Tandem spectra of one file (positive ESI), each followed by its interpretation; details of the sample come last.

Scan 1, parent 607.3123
106.0652:7 <C7H8N+>
120.0806:6 <C8H10N+>
124.0758:13 <C7H10NO+>
138.0912:8 <C8H12NO+>
148.0756:50 <C9H10NO+>
166.0862:100 <C9H12NO2+>
180.1016:54 <C10H14NO2+>
245.1279:5 <C14H17N2O2+>
257.1266:6
273.1595:9 <C16H21N2O2+>
287.1391:7 <C16H19N2O3+>
289.1543:6 <C16H21N2O3+>
291.1697:41 <C16H23N2O3+>
301.1536:19 <C17H21N2O3+>
302.1578:7
303.1691:28 <C17H23N2O3+>
305.1489:11 <C16H21N2O4+>
346.1881:11 <C19H26N2O4+•>
464.2172:9 <C26H30N3O5+>
482.2278:9 <C26H32N3O6+>
589.3062:11
607.3035:11
Call: Ion C33H43N4O7+, likely [M+H]+ of C33H42N4O7; structure open. Class: Tetrapyrroles and derivatives. Confidence 0.93. RT 5.9 min.

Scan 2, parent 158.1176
55.0545:2
56.0497:42 <C3H6N+>
57.0701:15 <C4H9+>
69.0699:17 <C5H9+ (loss of C3H7NO2)>
70.0651:8 <C4H8N+ (loss of C4H8O2)>
83.0854:3
86.0963:38 <C5H12N+ (loss of C3H4O2)>
102.0549:22 <C4H8NO2+ (loss of C4H8)>
102.0912:31 <C5H12NO+ (loss of C3H4O)>
112.1120:100 <C7H14N+ (loss of CH2O2)>
130.1228:8 <C7H16NO+ (loss of CO)>
158.1175:16 <precursor>
Call: Ion C8H16NO2+, likely [M+H]+ of C8H15NO2; structure open. Confidence 0.86. RT 5.9 min.
Ranked candidates for C8H15NO2 [M+H]+: 2-(ethenylamino)-4-methylpentanoic acid, C=CNC(CC(C)C)C(=O)O (0.13) | 2-methyl-4-(2-methylpropyl)-1,3-oxazolidin-5-one, CC(C)CC1NC(C)OC1=O (0.04) | something else (0.83)

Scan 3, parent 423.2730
67.0542:13 <C5H7+>
79.0543:10 <C6H7+>
81.0698:24 <C6H9+>
91.0541:11 <C7H7+>
93.0698:30 <C7H9+>
95.0854:27 <C7H11+>
105.0698:19 <C8H9+>
107.0854:21 <C8H11+>
109.1010:12 <C8H13+>
119.0855:14 <C9H11+>
121.1011:15 <C9H13+>
133.1013:15 <C10H13+>
135.1165:12 <C10H15+>
145.1011:15 <C11H13+>
147.1165:13 <C11H15+>
159.1165:12 <C12H15+>
341.2469:18 <C23H33O2+ (loss of CH6O4)>
351.2322:13
369.2429:16 <C24H33O3+ (loss of 3 H2O)>
387.2514:11 <C24H35O4+ (loss of 2 H2O)>
405.2627:100 <C24H37O5+ (loss of H2O)>
423.2737:17 <precursor>
Call: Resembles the [M+H-H2O]+ spectrum of cholic acid (CC(CCC(=O)O)C1CCC2C3C(O)CC4CC(O)CCC4(C)C3CC(O)C12C, m/z 391.2843); the precursor differs by +O2. (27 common, 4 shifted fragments) That gives C24H39O6+. Treat the relationship as a lead only. RT 5.9 min.

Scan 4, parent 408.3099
67.0543:6 <C5H7+>
81.0698:13 <C6H9+>
91.0542:7 <C7H7+>
93.0697:11 <C7H9+>
95.0855:15 <C7H11+>
105.0700:14 <C8H9+>
107.0855:13 <C8H11+>
109.1011:7 <C8H13+>
119.0854:17 <C9H11+>
121.1009:8 <C9H13+>
131.0856:7 <C10H11+>
133.1013:9 <C10H13+>
145.1012:12 <C11H13+>
147.1167:8 <C11H15+>
157.1009:6 <C12H13+>
159.1170:13 <C12H15+>
185.1320:8 <C14H17+>
199.1478:9 <C15H19+>
213.1631:9 <C16H21+>
354.2492:7
355.2623:100 <C24H35O2+ (loss of 2 H2O + NH3)>
373.2732:46 <C24H37O3+ (loss of H2O + NH3)>
Call: Composition C24H42NO4+; not identified further. Confidence 1.00. RT 5.9 min.
Ranked candidates for C24H38O4 [M+NH4]+: Apocholic acid, CC(CCC(=O)O)C1CCC2=C3CCC4CC(O)CCC4(C)C3CC(O)C21C (0.37) | 7alpha-hydroxy-3-oxo-5beta-cholan-24-oate, CC(CCC(=O)O)C1CCC2C3C(O)CC4CC(=O)CCC4(C)C3CCC12C (0.07) | something else (0.56)

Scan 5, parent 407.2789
67.0542:18 <C5H7+>
79.0541:18 <C6H7+>
81.0698:43 <C6H9+>
91.0540:17 <C7H7+>
93.0697:48 <C7H9+>
95.0854:53 <C7H11+>
105.0698:34 <C8H9+>
107.0855:38 <C8H11+>
109.1011:20 <C8H13+>
119.0856:21 <C9H11+>
121.1010:20 <C9H13+>
135.1167:17 <C10H15+>
145.1009:22 <C11H13+>
147.1167:18 <C11H15+>
159.1168:25 <C12H15+>
307.2411:20 <C23H31+>
335.2364:38 <C24H31O+ (loss of H8O4)>
343.2634:23 <C23H35O2+ (loss of CH2O2 + H2O)>
353.2465:100 <C24H33O2+ (loss of 3 H2O)>
371.2575:49 <C24H35O3+ (loss of 2 H2O)>
389.2686:27 <C24H37O4+ (loss of H2O)>
407.2792:60 <precursor>
Call: Ion C24H39O5+, likely [M+H]+ of C24H38O5; structure open. Class: Steroids and steroid derivatives. Confidence 0.96. RT 6.0 min.
Ranked candidates for C24H38O5 [M+H]+: CC(CCC(=O)O)C1CCC2C3C(=O)C(O)C4CC(O)CCC4(C)C3CCC12C (0.14) | 3alpha,12beta-Dihydroxy-11-oxo-5beta-cholan-24-oic Acid, CC(CCC(=O)O)C1CCC2C3CCC4CC(O)CCC4(C)C3C(=O)C(O)C12C (0.06) | 7-Ketodeoxycholic acid, CC(CCC(=O)O)C1CCC2C3C(=O)CC4CC(O)CCC4(C)C3CC(O)C12C (0.04) | CC(CCC(=O)O)C1CCC2C3CCC4CC(O)CCC4(C)C3CC(=O)OC12C (0.04) | something else (0.72)

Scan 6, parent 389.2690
67.0543:20 <C5H7+>
79.0540:18 <C6H7+>
81.0697:38 <C6H9+>
93.0698:30 <C7H9+>
95.0854:42 <C7H11+>
105.0697:27 <C8H9+>
107.0854:42 <C8H11+>
109.1012:18 <C8H13+>
119.0853:25 <C9H11+>
121.1010:21 <C9H13+>
131.0855:19 <C10H11+>
143.0854:16 <C11H11+>
145.1013:22 <C11H13+>
147.1166:19 <C11H15+>
149.0961:18 <C10H13O+>
157.1009:26 <C12H13+>
159.1163:25 <C12H15+>
197.1322:17 <C15H17+>
335.2361:21 <C24H31O+ (loss of 3 H2O)>
353.2470:100 <C24H33O2+ (loss of 2 H2O)>
371.2576:88 <C24H35O3+ (loss of H2O)>
389.2685:40 <precursor>
Call: Composition C24H37O4+; not identified further. Class: Steroids and steroid derivatives. May be an in-source fragment. Confidence 1.00. RT 6.0 min.

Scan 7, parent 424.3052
55.0545:7 <C4H7+>
81.0698:13 <C6H9+>
93.0698:11 <C7H9+>
95.0855:14 <C7H11+>
105.0699:11 <C8H9+>
107.0854:11 <C8H11+>
119.0854:8 <C9H11+>
131.0855:7 <C10H11+>
143.0856:8 <C11H11+>
145.1010:13 <C11H13+>
157.1011:10 <C12H13+>
159.1168:8 <C12H15+>
183.1162:7 <C14H15+>
197.1322:9 <C15H17+>
211.1479:9 <C16H19+>
225.1632:7
335.2373:15 <C24H31O+ (loss of H11NO4)>
353.2467:100 <C24H33O2+ (loss of H9NO3)>
371.2572:87 <C24H35O3+ (loss of 2 H2O + NH3)>
389.2679:21
406.2631:8
424.3067:7 <precursor>
Call: Formula C24H38O5, ion [M+NH4]+. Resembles 3-Dehydrocholic acid (CC(CCC(=O)O)C1CCC2C3C(O)CC4CC(=O)CCC4(C)C3CC(O)C12C) but not peak for peak; possibly an isomer. RT 6.0 min.

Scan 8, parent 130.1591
57.0700:7 <C4H9+ (loss of C4H11N)>
67.0542:1
74.0235:10
74.0963:7 <C4H12N+ (loss of C4H8)>
77.9984:3
84.0443:2
84.0807:9
85.0645:1
86.0963:2
87.0039:15
88.1120:59 <C5H14N+ (loss of C3H6)>
96.0094:1
102.0913:2
103.0541:1
113.9637:2
130.1589:100 <precursor>
Call: Composition C8H20N+; not identified further. Confidence 1.00. RT 6.0 min.

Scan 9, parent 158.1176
55.0545:2
56.0497:47 <C3H6N+>
57.0701:18 <C4H9+>
69.0699:18 <C5H9+ (loss of C3H7NO2)>
70.0651:9 <C4H8N+ (loss of C4H8O2)>
86.0963:40 <C5H12N+ (loss of C3H4O2)>
102.0549:25 <C4H8NO2+ (loss of C4H8)>
102.0913:39 <C5H12NO+ (loss of C3H4O)>
112.1120:100 <C7H14N+ (loss of CH2O2)>
130.1226:7 <C7H16NO+ (loss of CO)>
158.1176:15 <precursor>
Call: Ion C8H16NO2+, likely [M+H]+ of C8H15NO2; structure open. Confidence 0.86. RT 6.0 min.
Ranked candidates for C8H15NO2 [M+H]+: 2-(ethenylamino)-4-methylpentanoic acid, C=CNC(CC(C)C)C(=O)O (0.13) | 2-methyl-4-(2-methylpropyl)-1,3-oxazolidin-5-one, CC(C)CC1NC(C)OC1=O (0.04) | something else (0.83)

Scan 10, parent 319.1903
55.0544:27 <C4H7+>
67.0543:25 <C5H7+>
69.0699:15 <C5H9+>
79.0540:23 <C6H7+>
81.0698:29 <C6H9+>
91.0541:19 <C7H7+>
93.0698:30 <C7H9+>
95.0855:20 <C7H11+>
105.0697:19 <C8H9+>
107.0855:21 <C8H11+>
119.0854:17 <C9H11+>
121.1009:16 <C9H13+>
135.0805:16 <C9H11O+>
149.0959:21 <C10H13O+>
163.0751:15 <C10H11O2+>
165.0908:100 <C10H13O2+>
177.0907:22 <C11H13O2+>
203.1064:49 <C13H15O2+>
283.1685:24 <C19H23O2+ (loss of 2 H2O)>
301.1795:33 <C19H25O3+ (loss of H2O)>
301.2156:19
319.1909:78 <precursor>
Call: Composition C19H27O4+; not identified further. Confidence 1.00. RT 6.0 min.

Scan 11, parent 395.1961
79.0542:7 <C6H7+>
107.0491:56 <C7H7O+>
120.0805:4
124.0758:5 <C7H10NO+>
134.0599:7 <C8H8NO+>
152.0707:9 <C8H10NO2+>
174.0910:5 <C11H12NO+>
188.1071:3
198.0910:6 <C13H12NO+>
201.1383:8 <C13H17N2+>
212.1070:10 <C14H14NO+>
213.1006:4
226.1224:12 <C15H16NO+>
229.1332:65 <C14H17N2O+>
271.1194:21 <C16H17NO3+•>
271.1443:7 <C16H19N2O2+>
272.1281:15 <C16H18NO3+>
273.1229:8 <C15H17N2O3+>
288.1461:11 <C16H20N2O3+•>
289.1541:99 <C16H21N2O3+>
335.1751:4
395.1953:100 <precursor>
Call: Ion C23H27N2O4+, likely [M+H]+ of C23H26N2O4; structure open. Confidence 0.91. RT 6.0 min.

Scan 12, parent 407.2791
67.0542:25 <C5H7+>
79.0542:18 <C6H7+>
81.0697:49 <C6H9+>
93.0700:38 <C7H9+>
95.0854:60 <C7H11+>
105.0696:34 <C8H9+>
107.0491:18 <C7H7O+>
107.0856:39 <C8H11+>
109.1011:18 <C8H13+>
119.0854:22 <C9H11+>
121.1008:24 <C9H13+>
131.0855:18 <C10H11+>
145.1010:19 <C11H13+>
147.1168:20 <C11H15+>
159.1167:22 <C12H15+>
307.2418:18 <C23H31+>
335.2360:36 <C24H31O+ (loss of H8O4)>
343.2622:19 <C23H35O2+ (loss of CH2O2 + H2O)>
353.2467:100 <C24H33O2+ (loss of 3 H2O)>
371.2573:58 <C24H35O3+ (loss of 2 H2O)>
389.2685:27 <C24H37O4+ (loss of H2O)>
407.2783:62 <precursor>
Call: Ion C24H39O5+, likely [M+H]+ of C24H38O5; structure open. Confidence 0.96. RT 6.0 min.
Ranked candidates for C24H38O5 [M+H]+: CC(CCC(=O)O)C1CCC2C3C(=O)C(O)C4CC(O)CCC4(C)C3CCC12C (0.14) | 3alpha,12beta-Dihydroxy-11-oxo-5beta-cholan-24-oic Acid, CC(CCC(=O)O)C1CCC2C3CCC4CC(O)CCC4(C)C3C(=O)C(O)C12C (0.06) | 7-Ketodeoxycholic acid, CC(CCC(=O)O)C1CCC2C3C(=O)CC4CC(O)CCC4(C)C3CC(O)C12C (0.04) | CC(CCC(=O)O)C1CCC2C3CCC4CC(O)CCC4(C)C3CC(=O)OC12C (0.04) | something else (0.72)

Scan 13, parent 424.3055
81.0697:4 <C6H9+>
95.0854:5 <C7H11+>
105.0698:4 <C8H9+>
107.0854:5 <C8H11+>
119.0855:5 <C9H11+>
131.0856:3 <C10H11+>
133.1014:3 <C10H13+>
143.0856:3 <C11H11+>
145.1011:6 <C11H13+>
157.1010:6 <C12H13+>
159.1167:7 <C12H15+>
183.1165:4 <C14H15+>
185.1323:4 <C14H17+>
197.1325:4 <C15H17+>
199.1479:3 <C15H19+>
211.1483:5 <C16H19+>
229.1582:3
335.2364:10 <C24H31O+ (loss of H11NO4)>
353.2467:34 <C24H33O2+ (loss of H9NO3)>
371.2571:100 <C24H35O3+ (loss of 2 H2O + NH3)>
389.2675:5
424.3048:16 <precursor>
Call: 3-Dehydrocholic acid, C24H38O5, [M+NH4]+, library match (level 2). SMILES CC(CCC(=O)O)C1CCC2C3C(O)CC4CC(=O)CCC4(C)C3CC(O)C12C Regioisomers cannot be ruled out by MS2. RT 6.0 min.

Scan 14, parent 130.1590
57.0700:6 <C4H9+ (loss of C4H11N)>
74.0235:10
74.0963:8 <C4H12N+ (loss of C4H8)>
77.9986:2
84.0443:3
84.0806:8
85.0646:3
86.0963:3 <C5H12N+ (loss of C3H8)>
87.0039:13
88.1120:59 <C5H14N+ (loss of C3H6)>
102.0910:1
103.0542:1
113.9637:2
130.1589:100 <precursor>
Call: Composition C8H20N+; not identified further. Confidence 1.00. RT 6.0 min.

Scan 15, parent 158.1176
56.0497:45 <C3H6N+>
57.0700:9 <C4H9+>
69.0699:19 <C5H9+ (loss of C3H7NO2)>
70.0651:10 <C4H8N+ (loss of C4H8O2)>
83.0854:3
86.0963:39 <C5H12N+ (loss of C3H4O2)>
102.0549:24 <C4H8NO2+ (loss of C4H8)>
102.0912:19 <C5H12NO+ (loss of C3H4O)>
112.1120:100 <C7H14N+ (loss of CH2O2)>
130.1225:7 <C7H16NO+ (loss of CO)>
158.1175:17 <precursor>
Call: Ion C8H16NO2+, likely [M+H]+ of C8H15NO2; structure open. Confidence 0.87. RT 6.1 min.
Ranked candidates for C8H15NO2 [M+H]+: 2-(ethenylamino)-4-methylpentanoic acid, C=CNC(CC(C)C)C(=O)O (0.13) | 2-methyl-4-(2-methylpropyl)-1,3-oxazolidin-5-one, CC(C)CC1NC(C)OC1=O (0.04) | something else (0.83)

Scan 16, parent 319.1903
55.0545:7 <C4H7+>
67.0542:4 <C5H7+>
91.0541:4
93.0698:8 <C7H9+>
97.1012:5 <C7H13+>
107.0854:6 <C8H11+>
109.1010:7 <C8H13+>
119.0855:6 <C9H11+>
121.1010:5 <C9H13+>
125.0960:6 <C8H13O+>
137.0961:11 <C9H13O+>
149.0959:15 <C10H13O+>
165.0908:100 <C10H13O2+>
175.1114:4 <C12H15O+>
177.0907:12 <C11H13O2+>
189.0908:11 <C12H13O2+>
191.1065:5 <C12H15O2+>
203.1064:32 <C13H15O2+>
273.1497:4
283.1689:22 <C19H23O2+ (loss of 2 H2O)>
301.1794:35 <C19H25O3+ (loss of H2O)>
319.1898:15 <precursor>
Call: Composition C19H27O4+; not identified further. Confidence 1.00. RT 6.1 min.

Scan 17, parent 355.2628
55.0545:6 <C4H7+>
67.0542:6 <C5H7+>
79.0541:7 <C6H7+>
81.0698:12 <C6H9+>
91.0541:7 <C7H7+>
93.0698:11 <C7H9+>
95.0854:11 <C7H11+>
105.0698:16 <C8H9+>
107.0854:14 <C8H11+>
119.0855:14 <C9H11+>
121.1011:6 <C9H13+>
131.0855:8 <C10H11+>
133.1011:12 <C10H13+>
145.1011:13 <C11H13+>
147.1167:9 <C11H15+>
157.1011:6 <C12H13+>
159.1167:12 <C12H15+>
161.1323:6 <C12H17+>
185.1322:6 <C14H17+>
199.1478:7 <C15H19+>
213.1633:10 <C16H21+>
355.2623:100 <precursor>
Call: Composition C24H35O2+; not identified further. May be an in-source fragment. Confidence 1.00. RT 6.1 min.

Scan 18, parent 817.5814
81.0698:7 <C6H9+>
93.0697:6 <C7H9+>
95.0854:7 <C7H11+>
105.0698:8 <C8H9+>
107.0854:8 <C8H11+>
119.0854:8 <C9H11+>
121.1010:4
131.0855:5 <C10H11+>
133.1011:8 <C10H13+>
145.1010:11 <C11H13+>
147.1166:6 <C11H15+>
157.1010:5 <C12H13+>
159.1167:9 <C12H15+>
171.1166:4
185.1322:5 <C14H17+>
199.1478:7 <C15H19+>
213.1633:10 <C16H21+>
227.1788:4 <C17H23+>
245.1530:5 <C16H21O2+>
337.2516:5 <C24H33O+>
355.2623:100 <C24H35O2+>
373.2727:64 <C24H37O3+>
Call: Composition C48H81O10+; not identified further. Class: Steroids and steroid derivatives. Confidence 1.00. RT 6.1 min.
Ranked candidates for C24H40O5 [2M+H]+: cholic acid, CC(CCC(=O)O)C1CCC2C3C(O)CC4CC(O)CCC4(C)C3CC(O)C12C (0.30) | something else (0.70)

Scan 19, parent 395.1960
79.0541:8 <C6H7+>
107.0490:54 <C7H7O+>
120.0808:6 <C8H10N+>
124.0757:9 <C7H10NO+>
134.0601:7 <C8H8NO+>
152.0705:7 <C8H10NO2+>
174.0911:3
198.0918:8 <C13H12NO+>
201.1385:6 <C13H17N2+>
212.1068:15 <C14H14NO+>
213.1021:4 <C13H13N2O+>
226.1227:16 <C15H16NO+>
229.1332:63 <C14H17N2O+>
254.1176:4 <C16H16NO2+>
271.1195:35 <C16H17NO3+•>
271.1445:7 <C16H19N2O2+>
272.1277:25 <C16H18NO3+>
273.1235:8
288.1467:11 <C16H20N2O3+•>
289.1542:85 <C16H21N2O3+>
335.1750:4 <C21H23N2O2+ (loss of C2H4O2)>
395.1951:100 <precursor>
Call: Ion C23H27N2O4+, likely [M+H]+ of C23H26N2O4; structure open. Confidence 0.91. RT 6.1 min.

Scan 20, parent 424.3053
55.0545:3 <C4H7+>
81.0698:5 <C6H9+>
93.0698:4 <C7H9+>
95.0856:4 <C7H11+>
101.0594:3 <C5H9O2+>
105.0698:4 <C8H9+>
107.0853:4 <C8H11+>
119.0853:6 <C9H11+>
133.1011:4 <C10H13+>
145.1011:5 <C11H13+>
157.1010:5 <C12H13+>
159.1164:7 <C12H15+>
171.1161:3 <C13H15+>
185.1319:4 <C14H17+>
197.1329:3 <C15H17+>
199.1478:3 <C15H19+>
211.1477:5 <C16H19+>
335.2358:10 <C24H31O+ (loss of H11NO4)>
353.2466:37 <C24H33O2+ (loss of H9NO3)>
371.2571:100 <C24H35O3+ (loss of 2 H2O + NH3)>
389.2680:6
424.3054:16 <precursor>
Call: [M+NH4]+ of C24H38O5. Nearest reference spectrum 3-Dehydrocholic acid, CC(CCC(=O)O)C1CCC2C3C(O)CC4CC(=O)CCC4(C)C3CC(O)C12C; the fit is partial, so an isomer is as likely. RT 6.1 min.

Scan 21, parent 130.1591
57.0701:6 <C4H9+ (loss of C4H11N)>
74.0236:7
74.0964:7 <C4H12N+ (loss of C4H8)>
77.9987:2
84.0442:2
84.0807:8
85.0646:2
86.0963:2
87.0040:13
88.1120:53 <C5H14N+ (loss of C3H6)>
103.0539:2
113.9635:1
130.1590:100 <precursor>
Call: Composition C8H20N+; not identified further. Confidence 1.00. RT 6.1 min.

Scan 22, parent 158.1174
55.0545:2
56.0497:44 <C3H6N+>
57.0701:7 <C4H9+>
69.0698:20 <C5H9+ (loss of C3H7NO2)>
70.0651:9 <C4H8N+ (loss of C4H8O2)>
83.0855:2
86.0963:39 <C5H12N+ (loss of C3H4O2)>
102.0549:26 <C4H8NO2+ (loss of C4H8)>
102.0912:13 <C5H12NO+ (loss of C3H4O)>
112.1120:100 <C7H14N+ (loss of CH2O2)>
130.1226:8 <C7H16NO+ (loss of CO)>
158.1174:17 <precursor>
Call: Ion C8H16NO2+, likely [M+H]+ of C8H15NO2; structure open. Confidence 0.87. RT 6.1 min.
Ranked candidates for C8H15NO2 [M+H]+: 2-(ethenylamino)-4-methylpentanoic acid, C=CNC(CC(C)C)C(=O)O (0.13) | 2-methyl-4-(2-methylpropyl)-1,3-oxazolidin-5-one, CC(C)CC1NC(C)OC1=O (0.04) | something else (0.83)

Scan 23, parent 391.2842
67.0543:9 <C5H7+>
81.0698:13 <C6H9+>
91.0539:7 <C7H7+>
93.0697:11 <C7H9+>
95.0854:11 <C7H11+>
105.0698:15 <C8H9+>
107.0853:16 <C8H11+>
109.1010:7 <C8H13+>
119.0855:14 <C9H11+>
121.1012:7 <C9H13+>
131.0859:8 <C10H11+>
133.1010:14 <C10H13+>
135.1169:6 <C10H15+>
145.1010:13 <C11H13+>
147.1167:10 <C11H15+>
157.1010:7 <C12H13+>
159.1168:14 <C12H15+>
161.1322:7 <C12H17+>
213.1632:12 <C16H21+>
337.2518:9 <C24H33O+ (loss of 3 H2O)>
355.2623:100 <C24H35O2+ (loss of 2 H2O)>
373.2732:19 <C24H37O3+ (loss of H2O)>
Call: C24H40O5, seen as [M+H-H2O]+. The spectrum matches cholic acid, C1C(O)CCC2(C)C1CC(O)C1C2CC(O)C2(C)C(C(C)CCC(=O)O)CCC12 (MSI level 2). A positional isomer or stereoisomer could give the same spectrum. RT 6.1 min.

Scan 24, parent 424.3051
81.0698:4 <C6H9+>
93.0698:5 <C7H9+>
95.0855:6 <C7H11+>
105.0698:5 <C8H9+>
107.0853:5 <C8H11+>
119.0855:6 <C9H11+>
131.0854:4 <C10H11+>
133.1011:4 <C10H13+>
145.1010:6 <C11H13+>
157.1010:5 <C12H13+>
159.1168:7 <C12H15+>
169.1008:4 <C13H13+>
183.1166:4 <C14H15+>
185.1327:4 <C14H17+>
199.1481:4 <C15H19+>
211.1477:5 <C16H19+>
225.1634:4
335.2363:12 <C24H31O+ (loss of H11NO4)>
353.2464:37 <C24H33O2+ (loss of H9NO3)>
371.2571:100 <C24H35O3+ (loss of 2 H2O + NH3)>
389.2671:8
424.3051:14 <precursor>
Call: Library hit: 3-Dehydrocholic acid; C24H38O5; [M+NH4]+; C(CC(=O)O)C(C)C1CCC2C3C(O)CC4CC(=O)CCC4(C)C3CC(O)C12C. Regioisomers cannot be ruled out by MS2. RT 6.1 min.

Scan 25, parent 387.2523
79.0541:7 <C6H7+>
81.0698:9 <C6H9+>
83.0489:8 <C5H7O+>
93.0698:10 <C7H9+>
95.0853:12 <C7H11+>
97.0646:7 <C6H9O+>
105.0698:100 <C8H9+>
107.0854:8 <C8H11+>
121.0647:9 <C8H9O+>
131.0851:7 <C10H11+>
155.0854:15 <C12H11+>
165.0912:8 <C10H13O2+>
169.1006:7 <C13H13+>
173.0960:11 <C12H13O+>
183.1162:11 <C14H15+>
195.1172:7 <C15H15+>
197.1320:7 <C15H17+>
210.1402:10
311.1999:16 <C21H27O2+ (loss of C3H8O2)>
351.2306:7 <C24H31O2+ (loss of 2 H2O)>
369.2414:60 <C24H33O3+ (loss of H2O)>
387.2519:33 <precursor>
Call: Composition C24H35O4+; not identified further. Confidence 0.99. RT 6.1 min.
Ranked candidates: 12alpha-hydroxy-3-oxochola-4,6-dien-24-oate, CC(CCC(=O)O)C1CCC2C3C=CC4=CC(=O)CCC4(C)C3CC(O)C12C as [M+H]+ (0.08) | 7alpha,12alpha-dihydroxy-3-oxochol-4-en-24-oate, CC(CCC(=O)O)C1CCC2C3C(O)CC4=CC(=O)CCC4(C)C3CC(O)C12C as [M+H-H2O]+ (0.05) | something else (0.87)

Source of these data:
Source: Mus musculus
Acquired on: Q Exactive
Study: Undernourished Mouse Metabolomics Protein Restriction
